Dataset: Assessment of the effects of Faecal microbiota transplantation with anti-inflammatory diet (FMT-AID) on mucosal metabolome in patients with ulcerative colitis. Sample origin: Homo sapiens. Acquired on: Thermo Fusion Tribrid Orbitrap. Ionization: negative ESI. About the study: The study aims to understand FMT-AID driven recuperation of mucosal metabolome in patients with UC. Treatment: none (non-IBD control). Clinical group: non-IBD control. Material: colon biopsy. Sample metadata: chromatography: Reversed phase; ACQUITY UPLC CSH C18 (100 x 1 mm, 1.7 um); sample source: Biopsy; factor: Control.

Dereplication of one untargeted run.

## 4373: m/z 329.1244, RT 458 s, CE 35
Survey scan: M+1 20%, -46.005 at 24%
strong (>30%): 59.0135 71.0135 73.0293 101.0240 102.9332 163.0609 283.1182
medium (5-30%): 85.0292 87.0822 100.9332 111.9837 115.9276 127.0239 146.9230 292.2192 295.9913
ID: Composition C15H21O8-; not identified further.
Peaks: 283.1182 C14H19O6- loss of CH2O2; 163.0609 C6H11O5-; 127.0239 C2H7O6-; 101.0240 C4H5O3-; 87.0822 C5H11O-; 85.0292 C4H5O2-; 73.0293 C3H5O2-; 71.0135 C3H3O2-; 59.0135 C2H3O2-

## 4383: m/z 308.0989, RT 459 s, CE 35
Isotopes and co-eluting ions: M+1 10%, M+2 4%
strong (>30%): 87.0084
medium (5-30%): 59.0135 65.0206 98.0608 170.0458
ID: Composition C11H18NO9-; not identified further. Likely class: Organooxygen compounds.
Peaks: 170.0458 C7H8NO4-; 98.0608 C5H8NO-; 87.0084 C3H3O3-; 59.0135 C2H3O2-

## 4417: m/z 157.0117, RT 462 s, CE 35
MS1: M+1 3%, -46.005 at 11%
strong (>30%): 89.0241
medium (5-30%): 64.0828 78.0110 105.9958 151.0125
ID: Composition C4H6NaO5-; not identified further. This ion alone may not settle the call.
Peaks: 89.0241 C3H5O3- loss of CHNaO2

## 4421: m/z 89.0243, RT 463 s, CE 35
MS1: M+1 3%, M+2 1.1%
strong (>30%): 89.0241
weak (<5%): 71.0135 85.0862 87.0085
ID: Composition C3H5O3-; not identified further.
Peaks: 89.0241 C3H5O3- precursor; 71.0135 C3H3O2- loss of H2O
Chance of each structure for C3H6O3 [M-H]-: Dihydroxyacetone, O=C(CO)CO (22%); 1,1-dihydroxypropan-2-one, CC(=O)C(O)O (4%); Lactic acid, CC(O)C(=O)O (4%); other (70%)

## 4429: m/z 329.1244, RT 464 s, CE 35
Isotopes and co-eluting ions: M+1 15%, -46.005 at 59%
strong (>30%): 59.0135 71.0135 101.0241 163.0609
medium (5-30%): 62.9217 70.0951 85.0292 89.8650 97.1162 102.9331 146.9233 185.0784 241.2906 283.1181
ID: Composition C15H21O8-; not identified further.
Peaks: 283.1181 C14H19O6- loss of CH2O2; 163.0609 C6H11O5-; 101.0241 C4H5O3-; 85.0292 C4H5O2-; 71.0135 C3H3O2-; 59.0135 C2H3O2-

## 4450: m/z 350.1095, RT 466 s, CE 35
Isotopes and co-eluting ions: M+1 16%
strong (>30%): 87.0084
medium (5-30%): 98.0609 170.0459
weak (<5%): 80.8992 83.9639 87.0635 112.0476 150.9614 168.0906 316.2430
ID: C13H20NO10-; most likely C13H21NO10 as [M-H]-. No structure assigned. Likely class: Organooxygen compounds.
Peaks: 170.0459 C7H8NO4-; 98.0609 C5H8NO-; 87.0084 C3H3O3-
Chance of each structure for C13H21NO10 [M-H]-: N-Acetyl-9-O-acetylneuraminic acid, CC(=O)NC1C(O)CC(O)(C(=O)O)OC1C(O)C(O)COC(C)=O (47%); 7-O-Acetyl-N-acetylneuraminic acid, CC(=O)NC1C(O)CC(O)(C(=O)O)OC1C(OC(C)=O)C(O)CO (10%); CC(=O)NC(C(O)CC(=O)C(=O)O)C(O)C(O)C(O)COC(C)=O (5%); CC(=O)NC1C(O)CC(O)(C(=O)O)OC1C(O)C(CO)OC(C)=O (4%); CC(=O)NC1C(OC(C)=O)CC(O)(C(=O)O)OC1C(O)C(O)CO (3%); other (31%)

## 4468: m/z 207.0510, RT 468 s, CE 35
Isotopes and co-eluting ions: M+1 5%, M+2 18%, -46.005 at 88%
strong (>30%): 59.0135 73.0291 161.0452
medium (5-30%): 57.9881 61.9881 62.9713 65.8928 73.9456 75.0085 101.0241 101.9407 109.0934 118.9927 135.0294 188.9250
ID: Composition C7H11O7-; not identified further.
Peaks: 161.0452 C6H9O5- loss of CH2O2; 135.0294 C4H7O5- loss of C3H4O2; 101.0241 C4H5O3-; 75.0085 C2H3O3-; 73.0291 C3H5O2-; 59.0135 C2H3O2-

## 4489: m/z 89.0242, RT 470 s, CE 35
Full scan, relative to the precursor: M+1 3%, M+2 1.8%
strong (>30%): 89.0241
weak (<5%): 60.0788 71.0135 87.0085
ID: Composition C3H5O3-; not identified further.
Peaks: 89.0241 C3H5O3- precursor; 71.0135 C3H3O2- loss of H2O
Chance of each structure for C3H6O3 [M-H]-: Dihydroxyacetone, O=C(CO)CO (30%); Lactic acid, CC(O)C(=O)O (5%); 1,1-dihydroxypropan-2-one, CC(=O)C(O)O (4%); other (61%)

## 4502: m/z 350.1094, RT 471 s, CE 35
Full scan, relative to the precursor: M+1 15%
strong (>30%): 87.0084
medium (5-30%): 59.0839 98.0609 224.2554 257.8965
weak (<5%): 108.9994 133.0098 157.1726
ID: C13H20NO10-; most likely C13H21NO10 as [M-H]-. No structure assigned. Likely class: Organooxygen compounds.
Peaks: 98.0609 C5H8NO-; 87.0084 C3H3O3-
Chance of each structure for C13H21NO10 [M-H]-: N-Acetyl-9-O-acetylneuraminic acid, CC(=O)NC1C(O)CC(O)(C(=O)O)OC1C(O)C(O)COC(C)=O (49%); 7-O-Acetyl-N-acetylneuraminic acid, CC(=O)NC1C(O)CC(O)(C(=O)O)OC1C(OC(C)=O)C(O)CO (11%); CC(=O)NC1C(OC(C)=O)CC(O)(C(=O)O)OC1C(O)C(O)CO (6%); CC(=O)NC1C(O)CC(O)(C(=O)O)OC1C(O)C(CO)OC(C)=O (4%); other (30%)

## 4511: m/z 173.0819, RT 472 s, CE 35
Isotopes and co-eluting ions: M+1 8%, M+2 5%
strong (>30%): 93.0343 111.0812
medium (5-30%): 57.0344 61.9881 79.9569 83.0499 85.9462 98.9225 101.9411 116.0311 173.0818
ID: Composition C8H13O4-; not identified further. Likely class: Fatty Acyls.
Peaks: 173.0818 C8H13O4- precursor; 111.0812 C7H11O- loss of CH2O3; 93.0343 C6H5O- loss of C2H8O3; 83.0499 C5H7O- loss of C3H6O3; 57.0344 C3H5O-

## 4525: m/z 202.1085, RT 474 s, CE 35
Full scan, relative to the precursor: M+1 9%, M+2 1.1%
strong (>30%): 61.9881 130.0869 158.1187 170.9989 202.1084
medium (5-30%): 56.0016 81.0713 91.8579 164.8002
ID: Composition C9H16NO4-; not identified further. Likely class: Carboxylic acids and derivatives.
Peaks: 202.1084 C9H16NO4- precursor; 158.1187 C8H16NO2- loss of CO2; 130.0869 C6H12NO2- loss of C3H4O2; 81.0713 C6H9-

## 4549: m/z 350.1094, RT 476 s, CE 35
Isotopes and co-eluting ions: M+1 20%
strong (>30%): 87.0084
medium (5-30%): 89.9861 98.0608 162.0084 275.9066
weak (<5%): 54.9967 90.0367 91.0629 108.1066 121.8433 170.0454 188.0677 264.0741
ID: C13H20NO10-; most likely C13H21NO10 as [M-H]-. No structure assigned. Likely class: Organooxygen compounds.
Peaks: 170.0454 C7H8NO4-; 98.0608 C5H8NO-; 87.0084 C3H3O3-
Chance of each structure for C13H21NO10 [M-H]-: N-Acetyl-9-O-acetylneuraminic acid, CC(=O)NC1C(O)CC(O)(C(=O)O)OC1C(O)C(O)COC(C)=O (22%); 7-O-Acetyl-N-acetylneuraminic acid, CC(=O)NC1C(O)CC(O)(C(=O)O)OC1C(OC(C)=O)C(O)CO (7%); CC(=O)NC1C(OC(C)=O)CC(O)(C(=O)O)OC1C(O)C(O)CO (6%); other (65%)
